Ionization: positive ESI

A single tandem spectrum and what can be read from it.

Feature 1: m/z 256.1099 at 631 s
m/z:148.112, intensity:32, id:C10H14N+ (loss of C3H5ClO2)
m/z:224.084, intensity:100, id:C12H15ClNO+ (loss of CH4O)
m/z:256.110, intensity:8, id:C13H19ClNO2+ (precursor)
Call: Putatively Dimethachlor (C13H18ClNO2, [M+H]+): COCCN(C(=O)CCl)c1c(C)cccc1C
